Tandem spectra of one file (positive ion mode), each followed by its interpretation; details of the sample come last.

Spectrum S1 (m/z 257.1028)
strong (>30%): 123.045 [C7H7O2+] 165.055 [C9H9O3+ (C3H8O3 lost)] 239.092 [C12H15O5+ (H2O lost)]
medium (5-30%): 57.035 [C3H5O+] 75.045 [C3H7O2+] 84.082 149.060 [C9H9O2+] 161.060 [C10H9O2+ (C2H8O4 lost)] 179.071 [C10H11O3+ (C2H6O3 lost)] 221.082 [C12H13O4+ (2 H2O lost)]
ID: Ion C12H17O6+, likely [M+H]+ of C12H16O6; structure open. Confidence 0.86. Retention time: 10.8 min.

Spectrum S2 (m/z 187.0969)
strong (>30%): 95.086 [C7H11+ (C2H4O4 lost)] 123.081 [C8H11O+ (CH2O2 + H2O lost)] 151.076 [C9H11O2+ (2 H2O lost)]
medium (5-30%): 79.055 [C6H7+] 81.071 [C6H9+] 105.071 [C8H9+ (CH6O4 lost)] 109.066 [C7H9O+ (C2H6O3 lost)] 113.060 [C6H9O2+ (C3H6O2 lost)] 133.065 [C9H9O+ (3 H2O lost)] 141.092 [C8H13O2+ (CH2O2 lost)]
ID: Ion C9H15O4+, likely [M+H]+ of C9H14O4; structure open. Confidence 0.92. Retention time: 10.7 min.

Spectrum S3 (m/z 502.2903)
strong (>30%): 72.082 [C4H10N+] 86.097 [C5H12N+] 236.129 [C13H18NO3+] 502.293 [C27H40N3O6+ (precursor)]
medium (5-30%): 70.066 [C4H8N+] 84.082 [C5H10N+] 116.071 [C5H10NO2+] 250.145 [C14H20NO3+] 272.125 [C11H18N3O5+] 485.267 [C27H37N2O6+ (NH3 lost)]
ID: Ion C27H40N3O6+, likely [M+H]+ of C27H39N3O6; structure open. Confidence 0.93. Retention time: 10.6 min.
Ranked candidates for C27H39N3O6 [M+H]+: COc1cc(CCC(=O)NCCCCNCCCNC(=O)CCc2ccc(O)c(OC)c2)ccc1O (in silico), p=0.07; COc1cc(CCC(=O)NCCCN(CCCCN)C(=O)CCc2ccc(O)c(OC)c2)ccc1O (in silico), p=0.03; other, p=0.90

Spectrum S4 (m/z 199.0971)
strong (>30%): 93.071 [C7H9+] 121.065 [C8H9O+ (C2H6O3 lost)] 135.081 [C9H11O+ (CH2O2 + H2O lost)] 140.047 [C7H8O3+•] 163.076 [C10H11O2+ (2 H2O lost)]
medium (5-30%): 69.071 [C5H9+] 117.071 [C9H9+ (CH6O4 lost)] 123.081 [C8H11O+ (C2H4O3 lost)] 155.071 [C8H11O3+ (C2H4O lost)] 181.086 [C10H13O3+ (H2O lost)]
ID: Ion C10H15O4+, likely [M+H]+ of C10H14O4; structure open. Confidence 0.85. Retention time: 10.7 min.

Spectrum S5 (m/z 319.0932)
strong (>30%): 172.040 [C10H6NO2+]
medium (5-30%): 144.045 [C9H6NO+] 190.051 [C10H8NO3+] 273.088 [C14H13N2O4+ (CH2O2 lost)] 319.094 [C15H15N2O6+ (precursor)]
weak (<5%): 84.045 84.082 [C5H10N+] 86.097 116.050 [C8H6N+] 255.077
ID: Ion C15H15N2O6+, likely [M+H]+ of C15H14N2O6; structure open. Class: Carboxylic acids and derivatives. Confidence 1.00. Retention time: 10.6 min.
Ranked candidates for C15H14N2O6 [M+H]+: N#CC(=Cc1ccc(O)cc1)C(=O)NC(CCC(=O)O)C(=O)O (in silico), p=0.12; O=C(O)CCC(NC(=O)c1cc(=O)[nH]c2ccccc12)C(=O)O (in silico), p=0.07; other, p=0.81

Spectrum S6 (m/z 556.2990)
strong (>30%): 70.066 [C4H8N+] 72.082 [C4H10N+] 213.124 [C10H17N2O3+]
medium (5-30%): 74.061 [C3H8NO+] 116.071 [C5H10NO2+] 209.093 [C10H13N2O3+] 227.103 [C10H15N2O4+]
weak (<5%): 173.129 245.114 326.172
ID: Ion formula C25H42N5O9+; adduct and structure open. Class: Polypeptides. Confidence 0.99. Retention time: 10.7 min.

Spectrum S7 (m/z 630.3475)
strong (>30%): 101.072 [C4H9N2O+] 187.072 [C7H11N2O4+] 200.104 [C8H14N3O3+] 258.109 [C10H16N3O5+]
medium (5-30%): 84.045 [C4H6NO+] 86.097 [C5H12N+] 132.102 [C6H14NO2+] 159.077 [C6H11N2O3+] 275.136 [C10H19N4O5+] 386.168 [C15H24N5O7+]
ID: Ion C27H48N7O10+, likely [M+H]+ of C27H47N7O10; structure open. Class: Carboxylic acids and derivatives. Confidence 0.97. Retention time: 10.7 min.

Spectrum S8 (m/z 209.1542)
strong (>30%): 55.055 [C4H7+] 83.050 [C5H7O+] 83.086 [C6H11+] 107.086 [C8H11+] 109.102 [C8H13+] 121.102 [C9H13+ (C4H8O2 lost)] 151.112 [C10H15O+ (C3H6O lost)] 167.144 [C11H19O+ (C2H2O lost)]
medium (5-30%): 133.102 [C10H13+ (C3H8O2 lost)] 209.154 [C13H21O2+ (precursor)]
ID: Ion formula C13H21O2+; adduct and structure open. Confidence 1.00. Retention time: 10.7 min.

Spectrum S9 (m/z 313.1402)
strong (>30%): 120.081 [C8H10N+] 313.140 [C14H21N2O6+ (precursor)]
medium (5-30%): 84.082 [C5H10N+] 126.056 [C6H8NO2+] 146.061 [C9H8NO+] 188.071 [C11H10NO2+] 213.088 [C9H13N2O4+] 267.135 [C13H19N2O4+ (CH2O2 lost)] 295.130 [C14H19N2O5+ (H2O lost)]
weak (<5%): 166.087 [C9H12NO2+]
ID: Ion C14H21N2O6+, likely [M+H]+ of C14H20N2O6; structure open. Confidence 0.79. Retention time: 10.8 min.

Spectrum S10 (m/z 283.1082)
strong (>30%): 146.060 [C9H8NO+] 188.071 [C11H10NO2+ (C5H5NO lost)]
medium (5-30%): 96.045 [C5H6NO+] 144.081 [C10H10N+]
weak (<5%): 89.061 118.066 170.061 189.075
ID: Ion formula C16H15N2O3+; adduct and structure open. Confidence 0.94. Retention time: 10.9 min.
Ranked candidates for C16H15N2O3 [M]+: O=C(O)C(Cc1c[nH]c2ccccc12)[n+]1cccc(O)c1 (in silico), p=0.23; other, p=0.77

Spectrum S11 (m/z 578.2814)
strong (>30%): 481.229 [C20H34N4NaO8+ (C5H7NO lost)] 578.282 [C25H41N5NaO9+ (precursor)]
medium (5-30%): 70.066 [C4H8N+] 84.082 [C5H10N+] 86.097 [C5H12N+] 334.175 338.170 437.203 [C18H30N4NaO7+] 534.256 [C23H37N5NaO8+ (C2H4O lost)] 560.271 [C25H39N5NaO8+ (H2O lost)]
ID: Ion C25H41N5NaO9+, likely [M+Na]+ of C25H41N5O9; structure open. Confidence 0.94. Retention time: 10.8 min.

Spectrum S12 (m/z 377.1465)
strong (>30%): 243.088 377.146 [C17H21N4O6+ (precursor)]
medium (5-30%): 69.034 [C4H5O+] 99.045 [C5H7O2+] 359.136 [C17H19N4O5+ (H2O lost)]
weak (<5%): 57.034 [C3H5O+] 70.066 71.050 [C4H7O+] 81.034 [C5H5O+] 117.055 [C5H9O3+]
ID: [M+H]+, C17H20N4O6, Cc1cc2nc3c(=O)[nH]c(=O)nc-3n(CC(O)C(O)C(O)CO)c2cc1C, Riboflavin [level 2]. Belongs to Organoheterocyclic compounds > Pteridines and derivatives. Retention time: 10.8 min.

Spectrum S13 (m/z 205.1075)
strong (>30%): 123.081 [C8H11O+ (CH6O4 lost)] 151.076 [C9H11O2+ (3 H2O lost)]
medium (5-30%): 81.071 [C6H9+] 95.086 [C7H11+] 105.071 [C8H9+] 141.092 [C8H13O2+ (CH2O2 + H2O lost)] 146.061 169.086 [C9H13O3+ (2 H2O lost)] 187.097 [C9H15O4+ (H2O lost)] 188.071
ID: Ion C9H17O5+, likely [M+H]+ of C9H16O5; structure open. Confidence 0.96. Retention time: 10.7 min.

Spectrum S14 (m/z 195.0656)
strong (>30%): 153.055 [C8H9O3+ (C2H2O lost)] 165.055 [C9H9O3+ (CH2O lost)]
medium (5-30%): 84.082 111.045 [C6H7O2+ (C4H4O2 lost)] 125.060 [C7H9O2+ (C3H2O2 lost)] 149.060 [C9H9O2+ (CH2O2 lost)] 149.097 177.055 [C10H9O3+ (H2O lost)] 177.091 195.066 [C10H11O4+ (precursor)]
ID: Ion formula C10H11O4+; adduct and structure open. Confidence 0.99. Retention time: 10.9 min.

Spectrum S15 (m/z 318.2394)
strong (>30%): 118.123 [C6H16NO+] 173.129 [C8H17N2O2+]
medium (5-30%): 83.086 [C6H11+] 86.097 [C5H12N+] 87.056 [C3H7N2O+] 128.108 [C7H14NO+] 172.040 213.197 [C12H25N2O+] 215.140 [C10H19N2O3+] 300.229 [C15H30N3O3+ (H2O lost)]
ID: Ion C15H32N3O4+, likely [M+H]+ of C15H31N3O4; structure open. Confidence 0.86. Retention time: 10.7 min.

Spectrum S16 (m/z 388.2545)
strong (>30%): 89.060 [C4H9O2+] 133.086 [C6H13O3+] 162.055 [C9H8NO2+]
medium (5-30%): 165.055 [C9H9O3+] 177.113 [C8H17O4+] 191.034 209.045 311.079 352.082
weak (<5%): 371.229 [C16H35O9+ (NH3 lost)]
ID: Ion formula C16H38NO9+; adduct and structure open. Class: Organooxygen compounds. Confidence 0.99. Retention time: 10.6 min.

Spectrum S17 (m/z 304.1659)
strong (>30%): 72.082 [C4H10N+ valine immonium] 188.071 [C11H10NO2+] 205.098 [C11H13N2O2+ (C5H9NO lost)]
medium (5-30%): 127.087 [C6H11N2O+]
weak (<5%): 55.055 [C4H7+] 146.061 [C9H8NO+] 159.092 [C10H11N2+ tryptophan immonium]
ID: C16H21N3O3, seen as [M+H]+. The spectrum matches Val-trp, CC(C)C(N)C(=O)NC(Cc1c[nH]c2ccccc12)C(=O)O (MSI level 2). Retention time: 10.7 min.

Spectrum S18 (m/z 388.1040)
strong (>30%): 162.055 [C9H8NO2+]
medium (5-30%): 165.055 [C9H9O3+] 191.035 [C10H7O4+] 209.045 [C10H9O5+] 282.077 [C16H12NO4+] 308.093 [C18H14NO4+ (CH4O4 lost)] 311.080 [C17H13NO5+•] 324.088 [C18H14NO5+ (CH2O2 + H2O lost)] 334.072 [C19H12NO5+ (3 H2O lost)] 352.083 [C19H14NO6+ (2 H2O lost)]
ID: Ion C19H18NO8+, likely [M+H]+ of C19H17NO8; structure open. Confidence 0.93. Retention time: 10.6 min.

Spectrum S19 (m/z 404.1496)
strong (>30%): 116.071 [C5H10NO2+]
medium (5-30%): 70.066 [C4H8N+] 88.040 [C3H6NO2+] 104.054 [C4H10NS+] 134.097 [C9H12N+] 146.064 [C6H12NOS+] 174.059 [C7H12NO2S+] 196.061 [C9H10NO4+] 213.088 [C9H13N2O4+] 231.098 [C9H15N2O5+]
ID: Ion C16H26N3O7S+, likely [M+H]+ of C16H25N3O7S; structure open. Confidence 0.99. Retention time: 10.9 min.
Ranked candidates for C16H25N3O7S [M+H]+: CSCCC(NC(C)=O)C(=O)NC(CC(=O)O)C(=O)N1CCCC1C(=O)O (in silico), p=0.22; other, p=0.78

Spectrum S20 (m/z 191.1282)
strong (>30%): 99.081 [C6H11O+ (C3H8O3 lost)] 109.102 [C8H13+ (CH6O4 lost)]
medium (5-30%): 81.071 [C6H9+] 85.066 [C5H9O+] 95.086 [C7H11+ (C2H8O4 lost)] 99.045 [C5H7O2+ (C4H12O2 lost)] 131.086 133.065 137.097 [C9H13O+ (3 H2O lost)] 155.107 [C9H15O2+ (2 H2O lost)]
ID: Ion C9H19O4+, likely [M+H]+ of C9H18O4; structure open. Confidence 0.96. Retention time: 10.8 min.

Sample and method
Species: Mus musculus
Instrument: Q-Exactive
Study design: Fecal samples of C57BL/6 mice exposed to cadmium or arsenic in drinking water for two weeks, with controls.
Sample metadata: method: nanoLC Q-Exactive positive DDA; material: feces; time: 2 weeks exposure; strain: C57BL/6; medium: drinking water
Dataset: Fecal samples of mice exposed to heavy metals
Tags: C57BL/6, heavy metal exposure, gut microbiome, gut metabolites
